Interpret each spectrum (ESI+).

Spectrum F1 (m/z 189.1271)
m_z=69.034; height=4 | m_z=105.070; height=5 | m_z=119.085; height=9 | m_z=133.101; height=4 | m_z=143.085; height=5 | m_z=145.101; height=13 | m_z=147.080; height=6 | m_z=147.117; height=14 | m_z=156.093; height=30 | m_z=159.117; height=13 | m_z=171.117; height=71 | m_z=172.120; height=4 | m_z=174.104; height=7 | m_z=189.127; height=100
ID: Composition C13H17O+; not identified further. Retention 2.4 min.
Peak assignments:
189.127 C13H17O+ (precursor)
174.104 C12H14O+•
171.117 C13H15+ loss of H2O
159.117 C12H15+ loss of CH2O
156.093 C12H12+•
147.117 C11H15+ loss of C2H2O
147.080 C10H11O+ loss of C3H6
145.101 C11H13+ loss of C2H4O
143.085 C11H11+ loss of C2H6O
133.101 C10H13+ loss of C3H4O
119.085 C9H11+ loss of C4H6O
105.070 C8H9+ loss of C5H8O
69.034 C4H5O+

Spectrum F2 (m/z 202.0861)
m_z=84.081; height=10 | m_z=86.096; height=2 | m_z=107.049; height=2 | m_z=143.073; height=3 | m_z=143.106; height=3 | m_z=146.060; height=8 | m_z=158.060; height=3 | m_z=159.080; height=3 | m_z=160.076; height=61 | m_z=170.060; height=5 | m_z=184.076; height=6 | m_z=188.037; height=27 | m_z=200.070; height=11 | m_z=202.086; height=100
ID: Composition C12H12NO2+; not identified further. Retention 2.5 min.
Peak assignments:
202.086 C12H12NO2+ (precursor)
184.076 C12H10NO+ loss of H2O
170.060 C11H8NO+ loss of CH4O
160.076 C10H10NO+ loss of C2H2O
159.080 C11H11O+ loss of HNCO
158.060 C10H8NO+ loss of C2H4O
146.060 C9H8NO+ loss of C3H4O

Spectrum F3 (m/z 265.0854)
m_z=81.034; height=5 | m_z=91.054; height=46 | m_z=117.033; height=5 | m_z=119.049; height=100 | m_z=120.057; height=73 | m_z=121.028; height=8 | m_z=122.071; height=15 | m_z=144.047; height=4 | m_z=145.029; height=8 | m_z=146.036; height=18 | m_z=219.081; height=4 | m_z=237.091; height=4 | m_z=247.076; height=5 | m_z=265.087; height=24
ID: Composition C17H13O3+; not identified further. Retention 2.6 min.
Peak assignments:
265.087 C17H13O3+ (precursor)
219.081 C16H11O+ loss of CH2O2
146.036 C9H6O2+•
145.029 C9H5O2+
121.028 C7H5O2+
120.057 C8H8O+•
119.049 C8H7O+
117.033 C8H5O+
91.054 C7H7+
81.034 C5H5O+

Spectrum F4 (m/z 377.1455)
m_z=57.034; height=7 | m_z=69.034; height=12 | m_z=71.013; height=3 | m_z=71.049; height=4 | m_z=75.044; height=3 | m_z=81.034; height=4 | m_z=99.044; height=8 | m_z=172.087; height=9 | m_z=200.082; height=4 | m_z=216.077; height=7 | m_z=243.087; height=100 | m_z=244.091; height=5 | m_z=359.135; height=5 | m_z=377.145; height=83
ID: Neutral formula C17H20N4O6 ([M+H]+); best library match Riboflavin, SMILES Cc1cc2nc3c(=O)[nH]c(=O)nc-3n(CC(O)C(O)C(O)CO)c2cc1C. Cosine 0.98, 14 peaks. Retention 2.5 min.
Peak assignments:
377.145 C17H21N4O6+ (precursor)
359.135 C17H19N4O5+ loss of H2O
243.087 C12H11N4O2+ from *n1c2nc(=O)[nH]c(=O)c-2nc2cc(C)c(C)cc21
216.077 C11H10N3O2+
200.082 C11H10N3O+
172.087 C10H10N3+
99.044 C5H7O2+
81.034 C5H5O+
75.044 C3H7O2+
71.049 C4H7O+
71.013 C3H3O2+
69.034 C4H5O+
57.034 C3H5O+

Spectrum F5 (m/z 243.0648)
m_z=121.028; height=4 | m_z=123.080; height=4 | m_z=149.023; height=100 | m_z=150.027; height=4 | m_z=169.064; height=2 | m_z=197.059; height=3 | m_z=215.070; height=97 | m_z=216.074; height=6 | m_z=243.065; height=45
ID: Composition C14H11O4+; not identified further. Retention 2.4 min.
Peak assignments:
243.065 C14H11O4+ (precursor)
215.070 C13H11O3+ loss of CO
149.023 C8H5O3+ loss of C6H6O
121.028 C7H5O2+

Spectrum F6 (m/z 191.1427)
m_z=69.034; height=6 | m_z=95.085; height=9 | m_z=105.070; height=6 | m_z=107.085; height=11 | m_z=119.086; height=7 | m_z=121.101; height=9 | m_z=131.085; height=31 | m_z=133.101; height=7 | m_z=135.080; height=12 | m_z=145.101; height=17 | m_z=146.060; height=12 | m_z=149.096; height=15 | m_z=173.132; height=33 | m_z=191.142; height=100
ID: Composition C13H19O+; not identified further. Retention 2.3 min.
Peak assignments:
191.142 C13H19O+ (precursor)
173.132 C13H17+ loss of H2O
149.096 C10H13O+ loss of C3H6
145.101 C11H13+ loss of C2H6O
135.080 C9H11O+ loss of C4H8
133.101 C10H13+ loss of C3H6O
131.085 C10H11+ loss of C3H8O
121.101 C9H13+ loss of C4H6O
119.086 C9H11+ loss of C4H8O
107.085 C8H11+ loss of C5H8O
105.070 C8H9+ loss of C5H10O
95.085 C7H11+ loss of C6H8O
69.034 C4H5O+

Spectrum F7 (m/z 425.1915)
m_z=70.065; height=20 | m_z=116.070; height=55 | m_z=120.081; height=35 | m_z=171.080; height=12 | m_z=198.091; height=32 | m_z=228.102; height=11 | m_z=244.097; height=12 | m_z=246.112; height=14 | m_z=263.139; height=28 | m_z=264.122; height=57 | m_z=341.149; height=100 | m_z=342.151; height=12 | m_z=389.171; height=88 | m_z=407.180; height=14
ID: Ion C20H29N2O8+, likely [M+H]+ of C20H28N2O8; structure open. Class: Carboxylic acids and derivatives. Retention 2.4 min.
Candidates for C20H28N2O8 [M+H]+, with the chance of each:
O=C(CNC(Cc1ccccc1)C(=O)N1CCCC1C(=O)O)C(O)C(O)C(O)CO (in silico): 0.13
O=C(O)C1CCCN1C(=O)C(Cc1ccccc1)NCC1(O)OC(CO)C(O)C1O (in silico): 0.04
none of these: 0.83
Peak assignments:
407.180 C20H27N2O7+ loss of H2O
389.171 C20H25N2O6+ loss of 2 H2O
341.149 C19H21N2O4+ loss of CH8O4
264.122 C14H18NO4+
263.139 C14H19N2O3+
246.112 C14H16NO3+
244.097 C14H14NO3+
228.102 C14H14NO2+
198.091 C13H12NO+
171.080 C12H11O+
120.081 C8H10N+
116.070 C5H10NO2+
70.065 C4H8N+

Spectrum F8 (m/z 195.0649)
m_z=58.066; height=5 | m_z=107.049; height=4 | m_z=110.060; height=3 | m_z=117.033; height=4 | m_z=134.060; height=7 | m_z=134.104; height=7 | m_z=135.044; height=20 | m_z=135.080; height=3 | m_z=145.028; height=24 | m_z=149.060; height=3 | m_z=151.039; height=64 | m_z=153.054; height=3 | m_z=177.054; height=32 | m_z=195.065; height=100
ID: Ion C10H11O4+, likely [M+H]+ of C10H10O4; structure open. Retention 2.3 min.
Peak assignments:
195.065 C10H11O4+ (precursor)
177.054 C10H9O3+ loss of H2O
153.054 C8H9O3+ loss of C2H2O
151.039 C8H7O3+ loss of C2H4O
149.060 C9H9O2+ loss of CH2O2
145.028 C9H5O2+ loss of CH6O2
135.044 C8H7O2+ loss of C2H4O2
117.033 C8H5O+ loss of C2H6O3
107.049 C7H7O+ loss of C3H4O3

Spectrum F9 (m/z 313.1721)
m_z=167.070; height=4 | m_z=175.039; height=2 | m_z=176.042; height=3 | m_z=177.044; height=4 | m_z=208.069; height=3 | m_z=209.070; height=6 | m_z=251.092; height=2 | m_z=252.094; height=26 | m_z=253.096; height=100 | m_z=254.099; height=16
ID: Not annotated. Retention 2.4 min.

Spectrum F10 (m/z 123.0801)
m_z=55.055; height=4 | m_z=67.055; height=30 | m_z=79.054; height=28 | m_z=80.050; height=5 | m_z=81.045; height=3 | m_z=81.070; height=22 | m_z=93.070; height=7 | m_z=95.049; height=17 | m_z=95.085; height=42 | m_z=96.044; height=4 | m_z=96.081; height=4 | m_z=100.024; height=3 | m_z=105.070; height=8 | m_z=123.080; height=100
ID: Composition C8H11O+; not identified further. Retention 2.4 min.
Peak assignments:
123.080 C8H11O+ (precursor)
105.070 C8H9+ loss of H2O
95.085 C7H11+ loss of CO
95.049 C6H7O+ loss of C2H4
93.070 C7H9+ loss of CH2O
81.070 C6H9+ loss of C2H2O
79.054 C6H7+ loss of C2H4O
67.055 C5H7+ loss of C3H4O
55.055 C4H7+ loss of C4H4O

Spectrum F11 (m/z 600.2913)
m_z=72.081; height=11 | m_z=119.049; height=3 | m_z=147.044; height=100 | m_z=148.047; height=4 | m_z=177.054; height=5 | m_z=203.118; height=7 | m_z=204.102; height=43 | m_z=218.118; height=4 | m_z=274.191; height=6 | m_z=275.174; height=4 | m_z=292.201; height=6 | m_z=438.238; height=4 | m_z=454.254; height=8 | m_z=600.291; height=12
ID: Tentative composition C31H42N3O9+. Retention 2.6 min.
Peak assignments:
600.291 C31H42N3O9+ (precursor)
454.254 C22H36N3O7+
292.201 C16H26N3O2+
274.191 C16H24N3O+
204.102 C12H14NO2+
203.118 C12H15N2O+
177.054 C10H9O3+
147.044 C9H7O2+
72.081 C4H10N+

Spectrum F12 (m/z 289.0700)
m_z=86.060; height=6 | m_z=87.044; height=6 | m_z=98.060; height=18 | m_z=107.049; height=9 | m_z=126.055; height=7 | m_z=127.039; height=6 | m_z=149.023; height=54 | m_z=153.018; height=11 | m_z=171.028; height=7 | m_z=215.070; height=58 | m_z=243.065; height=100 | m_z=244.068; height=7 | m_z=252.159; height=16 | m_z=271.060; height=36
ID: Ion C15H13O6+, likely [M+H]+ of C15H12O6; structure open. Retention 2.5 min.
Candidates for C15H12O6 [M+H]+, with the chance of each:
Dihydrokaempferol, O=C1c2c(O)cc(O)cc2OC(c2ccc(O)cc2)C1O: 0.18
Maesopsin, O=C1c2c(O)cc(O)cc2OC1(O)Cc1ccc(O)cc1: 0.06
3,3,5,7-tetrahydroxy-2-phenyl-2H-chromen-4-one, O=C1c2c(O)cc(O)cc2OC(c2ccccc2)C1(O)O: 0.05
none of these: 0.71
Peak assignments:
271.060 C15H11O5+ loss of H2O
243.065 C14H11O4+ loss of CH2O2
215.070 C13H11O3+ loss of C2H2O3
171.028 C7H7O5+
153.018 C7H5O4+
149.023 C8H5O3+
127.039 C6H7O3+
107.049 C7H7O+
87.044 C4H7O2+

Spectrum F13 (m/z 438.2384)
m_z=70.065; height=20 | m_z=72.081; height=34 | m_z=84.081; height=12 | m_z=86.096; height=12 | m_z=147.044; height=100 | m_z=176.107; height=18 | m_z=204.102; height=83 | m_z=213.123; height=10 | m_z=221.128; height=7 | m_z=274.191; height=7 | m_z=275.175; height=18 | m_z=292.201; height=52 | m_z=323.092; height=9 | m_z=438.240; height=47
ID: Formula C25H31N3O4, ion [M+H]+. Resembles Dicoumaroyl Spermidine (O=C(C=Cc1ccc(O)cc1)NCCCCNCCCNC(=O)C=Cc1ccc(O)cc1) but not peak for peak; possibly an isomer. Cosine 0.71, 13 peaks. Retention 2.6 min.
Peak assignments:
438.240 C25H32N3O4+ (precursor)
292.201 C16H26N3O2+
275.175 C16H23N2O2+
274.191 C16H24N3O+
221.128 C12H17N2O2+
204.102 C12H14NO2+
147.044 C9H7O2+
72.081 C4H10N+

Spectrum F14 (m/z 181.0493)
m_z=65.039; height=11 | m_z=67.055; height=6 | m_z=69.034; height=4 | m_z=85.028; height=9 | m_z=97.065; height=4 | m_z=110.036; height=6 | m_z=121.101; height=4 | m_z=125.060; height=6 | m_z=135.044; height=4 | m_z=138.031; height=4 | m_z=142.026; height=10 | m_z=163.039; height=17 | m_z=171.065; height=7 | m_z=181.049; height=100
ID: Composition C9H9O4+; not identified further. Retention 2.3 min.
Peak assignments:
181.049 C9H9O4+ (precursor)
163.039 C9H7O3+ loss of H2O
142.026 C6H6O4+•
138.031 C7H6O3+•
135.044 C8H7O2+ loss of CH2O2
125.060 C7H9O2+ loss of C2O2
110.036 C6H6O2+•
97.065 C6H9O+ loss of C3O3
85.028 C4H5O2+ loss of C5H4O2
69.034 C4H5O+
67.055 C5H7+
65.039 C5H5+

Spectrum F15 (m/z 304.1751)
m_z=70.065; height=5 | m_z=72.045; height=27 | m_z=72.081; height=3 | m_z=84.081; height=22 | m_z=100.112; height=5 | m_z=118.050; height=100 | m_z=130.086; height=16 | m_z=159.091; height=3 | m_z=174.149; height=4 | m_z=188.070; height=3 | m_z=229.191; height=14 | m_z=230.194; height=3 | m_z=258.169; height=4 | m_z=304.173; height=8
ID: Tentative composition C14H26NO6+. Retention 2.3 min.
Candidates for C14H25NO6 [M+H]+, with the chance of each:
CC(C)(C)OC(=O)CN(CC(=O)O)CC(=O)OC(C)(C)C: 0.22
none of these: 0.78
Peak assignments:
304.173 C14H26NO6+ (precursor)
174.149 C9H20NO2+
130.086 C6H12NO2+
118.050 C4H8NO3+
100.112 C6H14N+
84.081 C5H10N+
72.045 C3H6NO+
70.065 C4H8N+

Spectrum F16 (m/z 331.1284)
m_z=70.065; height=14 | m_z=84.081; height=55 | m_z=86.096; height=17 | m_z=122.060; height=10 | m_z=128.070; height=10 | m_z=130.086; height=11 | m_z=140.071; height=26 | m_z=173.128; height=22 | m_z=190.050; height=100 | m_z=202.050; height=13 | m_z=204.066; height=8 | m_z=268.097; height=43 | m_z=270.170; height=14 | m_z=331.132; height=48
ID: Tentative composition C17H19N2O5+. This ion alone may not settle the call. Retention 2.6 min.
Peak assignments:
331.132 C17H19N2O5+ (precursor)
268.097 C16H14NO3+ loss of CH5NO2
204.066 C11H10NO3+
202.050 C11H8NO3+
190.050 C10H8NO3+
140.071 C7H10NO2+
130.086 C6H12NO2+
128.070 C6H10NO2+
122.060 C7H8NO+
86.096 C5H12N+
84.081 C5H10N+
70.065 C4H8N+

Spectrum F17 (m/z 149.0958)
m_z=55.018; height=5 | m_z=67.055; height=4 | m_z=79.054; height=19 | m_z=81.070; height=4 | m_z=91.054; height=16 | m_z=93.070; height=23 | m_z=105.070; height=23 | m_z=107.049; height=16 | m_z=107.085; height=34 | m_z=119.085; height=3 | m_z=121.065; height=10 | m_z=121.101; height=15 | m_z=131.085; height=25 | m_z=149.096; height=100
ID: Composition C10H13O+; not identified further. Possibly formed in the source. Retention 2.4 min.
Peak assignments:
149.096 C10H13O+ (precursor)
131.085 C10H11+ loss of H2O
121.101 C9H13+ loss of CO
121.065 C8H9O+ loss of C2H4
119.085 C9H11+ loss of CH2O
107.085 C8H11+ loss of C2H2O
107.049 C7H7O+ loss of C3H6
105.070 C8H9+ loss of C2H4O
93.070 C7H9+ loss of C3H4O
91.054 C7H7+ loss of C3H6O
81.070 C6H9+ loss of C4H4O
79.054 C6H7+ loss of C4H6O
67.055 C5H7+ loss of C5H6O
55.018 C3H3O+ loss of C7H10

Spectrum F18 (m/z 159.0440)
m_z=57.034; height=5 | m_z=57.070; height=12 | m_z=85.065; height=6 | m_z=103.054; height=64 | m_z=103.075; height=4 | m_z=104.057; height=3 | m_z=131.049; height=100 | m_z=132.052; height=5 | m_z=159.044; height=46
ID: Composition C10H7O2+; not identified further. Retention 2.3 min.
Peak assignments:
159.044 C10H7O2+ (precursor)
131.049 C9H7O+ loss of CO
103.054 C8H7+ loss of C2O2

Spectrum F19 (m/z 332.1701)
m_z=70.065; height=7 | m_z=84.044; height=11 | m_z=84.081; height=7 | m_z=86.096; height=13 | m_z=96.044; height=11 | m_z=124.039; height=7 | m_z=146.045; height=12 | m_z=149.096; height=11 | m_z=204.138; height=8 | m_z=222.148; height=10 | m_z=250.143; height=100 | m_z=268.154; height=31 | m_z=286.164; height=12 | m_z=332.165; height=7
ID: Composition C15H26NO7+; not identified further. Retention 2.4 min.
Peak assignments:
286.164 C14H24NO5+ loss of CH2O2
268.154 C14H22NO4+ loss of CH2O2 + H2O
250.143 C14H20NO3+ loss of CH6O4
222.148 C13H20NO2+
204.138 C13H18NO+
149.096 C10H13O+
146.045 C5H8NO4+
124.039 C6H6NO2+
96.044 C5H6NO+
86.096 C5H12N+
84.081 C5H10N+
84.044 C4H6NO+
70.065 C4H8N+

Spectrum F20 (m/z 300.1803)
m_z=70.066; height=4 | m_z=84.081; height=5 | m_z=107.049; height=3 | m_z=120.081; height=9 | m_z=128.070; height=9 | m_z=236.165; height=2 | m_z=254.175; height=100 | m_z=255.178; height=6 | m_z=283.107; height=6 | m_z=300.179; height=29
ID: Composition C15H26NO5+; not identified further. Class: Carboxylic acids and derivatives. Retention 2.5 min.
Peak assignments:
300.179 C15H26NO5+ (precursor)
254.175 C14H24NO3+ loss of CH2O2
128.070 C6H10NO2+
120.081 C8H10N+
84.081 C5H10N+

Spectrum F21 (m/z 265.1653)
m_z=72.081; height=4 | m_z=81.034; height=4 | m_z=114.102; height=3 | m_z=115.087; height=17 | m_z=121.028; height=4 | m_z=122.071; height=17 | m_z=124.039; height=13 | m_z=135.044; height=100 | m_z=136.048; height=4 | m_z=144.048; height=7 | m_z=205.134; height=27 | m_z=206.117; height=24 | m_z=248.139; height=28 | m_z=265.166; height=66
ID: Ion C13H21N4O2+, likely [M+H]+ of C13H20N4O2; structure open. Retention 2.4 min.
Peak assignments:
265.166 C13H21N4O2+ (precursor)
248.139 C13H18N3O2+ loss of NH3
206.117 C12H16NO2+ loss of CH5N3
205.134 C12H17N2O+ loss of CH4N2O
135.044 C8H7O2+
124.039 C6H6NO2+
122.071 C6H8N3+
121.028 C7H5O2+
115.087 C5H11N2O+
72.081 C4H10N+

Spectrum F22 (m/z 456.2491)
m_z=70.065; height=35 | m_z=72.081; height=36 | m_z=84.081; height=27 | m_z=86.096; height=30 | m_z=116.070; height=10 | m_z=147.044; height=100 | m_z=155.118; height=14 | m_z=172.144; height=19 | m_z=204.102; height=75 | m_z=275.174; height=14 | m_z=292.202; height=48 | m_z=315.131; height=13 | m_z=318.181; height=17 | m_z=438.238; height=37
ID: Ion C25H34N3O5+, likely [M+H]+ of C25H33N3O5; structure open. Retention 2.5 min.
Peak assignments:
438.238 C25H32N3O4+ loss of H2O
318.181 C17H24N3O3+
292.202 C16H26N3O2+
204.102 C12H14NO2+
172.144 C8H18N3O+
155.118 C8H15N2O+
147.044 C9H7O2+
116.070 C5H10NO2+
86.096 C5H12N+
84.081 C5H10N+
72.081 C4H10N+
70.065 C4H8N+

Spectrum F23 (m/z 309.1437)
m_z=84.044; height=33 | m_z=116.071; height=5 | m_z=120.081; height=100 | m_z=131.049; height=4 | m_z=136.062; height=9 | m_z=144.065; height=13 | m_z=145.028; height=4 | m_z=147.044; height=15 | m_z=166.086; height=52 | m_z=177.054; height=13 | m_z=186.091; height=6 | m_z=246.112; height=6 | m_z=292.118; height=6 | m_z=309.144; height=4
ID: Ion C15H21N2O5+, likely [M+H]+ of C15H20N2O5; structure open. Retention 2.3 min.
Candidates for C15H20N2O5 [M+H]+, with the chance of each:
COC(=O)C(N)CCC(=O)NC(Cc1ccccc1)C(=O)O (in silico): 0.15
none of these: 0.85
Peak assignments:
309.144 C15H21N2O5+ (precursor)
292.118 C15H18NO5+ loss of NH3
246.112 C14H16NO3+ loss of CH5NO2
186.091 C12H12NO+
177.054 C10H9O3+
166.086 C9H12NO2+
147.044 C9H7O2+
145.028 C9H5O2+
144.065 C6H10NO3+
131.049 C9H7O+
120.081 C8H10N+
116.071 C5H10NO2+
84.044 C4H6NO+

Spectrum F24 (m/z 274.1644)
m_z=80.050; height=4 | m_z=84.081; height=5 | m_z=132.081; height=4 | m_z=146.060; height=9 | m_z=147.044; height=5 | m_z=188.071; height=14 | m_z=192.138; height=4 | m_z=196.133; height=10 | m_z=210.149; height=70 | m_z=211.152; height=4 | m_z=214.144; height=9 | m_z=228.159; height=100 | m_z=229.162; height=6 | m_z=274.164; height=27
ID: Ion C13H24NO5+, likely [M+H]+ of C13H23NO5; structure open. Class: Carboxylic acids and derivatives. Retention 2.3 min.
Peak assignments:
274.164 C13H24NO5+ (precursor)
228.159 C12H22NO3+ loss of CH2O2
214.144 C11H20NO3+ loss of C2H4O2
210.149 C12H20NO2+ loss of CH2O2 + H2O
196.133 C11H18NO2+ loss of C2H6O3
192.138 C12H18NO+ loss of CH6O4
147.044 C9H7O2+
146.060 C9H8NO+
84.081 C5H10N+
80.050 C5H6N+

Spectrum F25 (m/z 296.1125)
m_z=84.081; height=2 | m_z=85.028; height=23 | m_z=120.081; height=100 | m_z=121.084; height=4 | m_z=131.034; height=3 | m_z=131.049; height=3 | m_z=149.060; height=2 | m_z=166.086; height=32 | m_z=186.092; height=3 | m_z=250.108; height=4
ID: Ion C14H18NO6+, likely [M+H]+ of C14H17NO6; structure open. Class: Carboxylic acids and derivatives. Retention 2.6 min.
Candidates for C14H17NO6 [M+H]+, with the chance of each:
O=C(CCC(O)C(=O)O)NC(Cc1ccccc1)C(=O)O (in silico): 0.20
2-[[(1R)-1-carboxy-2-phenylethyl]amino]pentanedioic acid, O=C(O)CCC(NC(Cc1ccccc1)C(=O)O)C(=O)O: 0.03
none of these: 0.77
Peak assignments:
166.086 C9H12NO2+
120.081 C8H10N+
85.028 C4H5O2+

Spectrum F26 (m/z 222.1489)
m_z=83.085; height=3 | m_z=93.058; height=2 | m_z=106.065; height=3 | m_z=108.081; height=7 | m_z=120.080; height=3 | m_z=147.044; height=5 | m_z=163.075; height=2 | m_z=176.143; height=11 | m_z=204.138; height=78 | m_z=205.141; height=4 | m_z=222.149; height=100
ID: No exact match. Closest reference: 5-acetyl-2,6-dimethyl-2,3-dihydro-1H-pyridin-4-one, CC(=O)C1=C(C)NC(C)CC1=O ([M+H]+ 168.1019), shifted by +54.0470 (+C4H6). So [M+H]+ of C13H19NO2. Treat the relationship as a lead only. Retention 2.5 min.
Peak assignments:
222.149 C13H20NO2+ (precursor)
204.138 C13H18NO+ loss of H2O
176.143 C12H18N+ loss of CH2O2
120.080 C8H10N+
108.081 C7H10N+
106.065 C7H8N+

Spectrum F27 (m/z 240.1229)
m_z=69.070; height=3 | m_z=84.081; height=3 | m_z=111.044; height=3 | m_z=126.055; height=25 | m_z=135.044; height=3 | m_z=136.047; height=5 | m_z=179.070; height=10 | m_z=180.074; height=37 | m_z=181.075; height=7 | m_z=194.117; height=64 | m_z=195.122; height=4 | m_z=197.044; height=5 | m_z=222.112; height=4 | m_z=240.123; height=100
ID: Ion C12H18NO4+, likely [M+H]+ of C12H17NO4; structure open. Class: Carboxylic acids and derivatives. Retention 2.4 min.
Peak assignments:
240.123 C12H18NO4+ (precursor)
222.112 C12H16NO3+ loss of H2O
194.117 C11H16NO2+ loss of CH2O2
179.070 C10H11O3+ loss of C2H7NO
135.044 C8H7O2+
126.055 C6H8NO2+
111.044 C6H7O2+
84.081 C5H10N+
69.070 C5H9+

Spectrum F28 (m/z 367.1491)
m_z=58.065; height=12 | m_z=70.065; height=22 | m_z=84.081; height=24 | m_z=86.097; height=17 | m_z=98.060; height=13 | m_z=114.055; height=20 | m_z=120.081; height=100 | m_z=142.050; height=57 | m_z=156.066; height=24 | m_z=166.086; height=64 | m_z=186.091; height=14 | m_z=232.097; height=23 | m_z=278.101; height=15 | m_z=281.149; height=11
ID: Ion C17H23N2O7+, likely [M+H]+ of C17H22N2O7; structure open. Class: Carboxylic acids and derivatives. Retention 2.3 min.
Candidates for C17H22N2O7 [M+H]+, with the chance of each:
COCC(=O)NC(CCC(=O)NC(Cc1ccccc1)C(=O)O)C(=O)O (in silico): 0.13
none of these: 0.87
Peak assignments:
281.149 C14H21N2O4+ loss of C3H2O3
232.097 C13H14NO3+
186.091 C12H12NO+
166.086 C9H12NO2+
156.066 C7H10NO3+
142.050 C6H8NO3+
120.081 C8H10N+
114.055 C5H8NO2+
98.060 C5H8NO+
86.097 C5H12N+
84.081 C5H10N+
70.065 C4H8N+
58.065 C3H8N+

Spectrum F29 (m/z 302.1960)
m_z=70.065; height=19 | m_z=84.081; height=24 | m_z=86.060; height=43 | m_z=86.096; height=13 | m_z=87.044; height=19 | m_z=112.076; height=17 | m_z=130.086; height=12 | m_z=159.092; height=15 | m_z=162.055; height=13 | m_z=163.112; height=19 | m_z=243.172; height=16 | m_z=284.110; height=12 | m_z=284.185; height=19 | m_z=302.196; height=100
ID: Ion C15H28NO5+, likely [M+H]+ of C15H27NO5; structure open. Retention 2.5 min.
Peak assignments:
302.196 C15H28NO5+ (precursor)
284.185 C15H26NO4+ loss of H2O
163.112 C11H15O+
162.055 C9H8NO2+
130.086 C6H12NO2+
112.076 C6H10NO+
87.044 C4H7O2+
86.096 C5H12N+
86.060 C4H8NO+
84.081 C5H10N+
70.065 C4H8N+

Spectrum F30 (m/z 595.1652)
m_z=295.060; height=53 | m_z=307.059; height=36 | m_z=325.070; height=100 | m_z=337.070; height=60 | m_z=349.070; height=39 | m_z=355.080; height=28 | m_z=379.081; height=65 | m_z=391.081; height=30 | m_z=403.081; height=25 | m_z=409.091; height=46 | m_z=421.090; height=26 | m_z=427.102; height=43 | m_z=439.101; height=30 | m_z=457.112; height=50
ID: C27H30O15, seen as [M+H]+. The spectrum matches Vicenin 2, O=c1cc(-c2ccc(O)cc2)oc2c(C3OC(CO)C(O)C(O)C3O)c(O)c(C3OC(CO)C(O)C(O)C3O)c(O)c12 (MSI level 2). The spectrum does not separate it from 5,7-dihydroxy-3-(4-hydroxyphenyl)-6,8-bis[3,4,5-trihydroxy-6-(hydroxymethyl)oxan-2-yl]chromen-4-one (O=c1c(-c2ccc(O)cc2)coc2c(C3OC(CO)C(O)C(O)C3O)c(O)c(C3OC(CO)C(O)C(O)C3O)c(O)c12). Class: Phenylpropanoids and polyketides > Flavonoids. Retention 2.6 min.
Peak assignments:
457.112 C23H21O10+
427.102 C22H19O9+
355.080 C19H15O7+
337.070 C19H13O6+
325.070 C18H13O6+
307.059 C18H11O5+
295.060 C17H11O5+

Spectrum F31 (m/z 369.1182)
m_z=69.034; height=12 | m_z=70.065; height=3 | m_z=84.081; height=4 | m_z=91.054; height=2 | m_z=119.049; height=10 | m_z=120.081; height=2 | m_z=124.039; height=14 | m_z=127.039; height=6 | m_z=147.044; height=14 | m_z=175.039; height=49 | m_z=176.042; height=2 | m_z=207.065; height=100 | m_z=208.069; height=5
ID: Composition C17H21O9+; not identified further. Class: Cinnamic acids and derivatives. Retention 2.5 min.
Peak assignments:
207.065 C11H11O4+
175.039 C10H7O3+
147.044 C9H7O2+
127.039 C6H7O3+
119.049 C8H7O+
69.034 C4H5O+

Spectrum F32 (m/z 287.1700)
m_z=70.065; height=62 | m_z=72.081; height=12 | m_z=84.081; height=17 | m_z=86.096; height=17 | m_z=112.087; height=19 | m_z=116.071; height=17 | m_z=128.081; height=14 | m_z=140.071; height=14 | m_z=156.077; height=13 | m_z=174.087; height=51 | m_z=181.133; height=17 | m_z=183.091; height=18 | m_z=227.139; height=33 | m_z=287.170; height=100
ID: Ion C12H23N4O4+, likely [M+H]+ of C12H22N4O4; structure open. Class: Carboxylic acids and derivatives. Retention 2.4 min.
Peak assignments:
287.170 C12H23N4O4+ (precursor)
227.139 C11H19N2O3+ loss of CH4N2O
181.133 C10H17N2O+
174.087 C6H12N3O3+
156.077 C6H10N3O2+
140.071 C7H10NO2+
128.081 C5H10N3O+
116.071 C5H10NO2+
112.087 C5H10N3+
86.096 C5H12N+
84.081 C5H10N+
72.081 C4H10N+
70.065 C4H8N+

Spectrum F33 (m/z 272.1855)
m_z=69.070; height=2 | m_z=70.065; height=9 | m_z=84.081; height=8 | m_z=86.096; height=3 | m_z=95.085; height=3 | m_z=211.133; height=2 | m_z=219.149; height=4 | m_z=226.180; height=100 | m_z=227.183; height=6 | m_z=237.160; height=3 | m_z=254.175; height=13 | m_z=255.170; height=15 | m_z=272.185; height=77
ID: Ion C14H26NO4+, likely [M+H]+ of C14H25NO4; structure open. Class: Carboxylic acids and derivatives. Retention 2.5 min.
Peak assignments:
272.185 C14H26NO4+ (precursor)
254.175 C14H24NO3+ loss of H2O
226.180 C13H24NO2+ loss of CH2O2
84.081 C5H10N+
70.065 C4H8N+

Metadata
Source given for the study: C57BL/6N
Mass spectrometer: Q Exactive
Extract: methanol-water (1:1)
Material: control food
Method: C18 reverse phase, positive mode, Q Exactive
Latitude and longitude as deposited: 42.06 N, 87.67 W
Time: surgery
Dataset: ONR Primary - Stool
Keywords: sleep, GNPS, ONR, Stool, Metabolomics
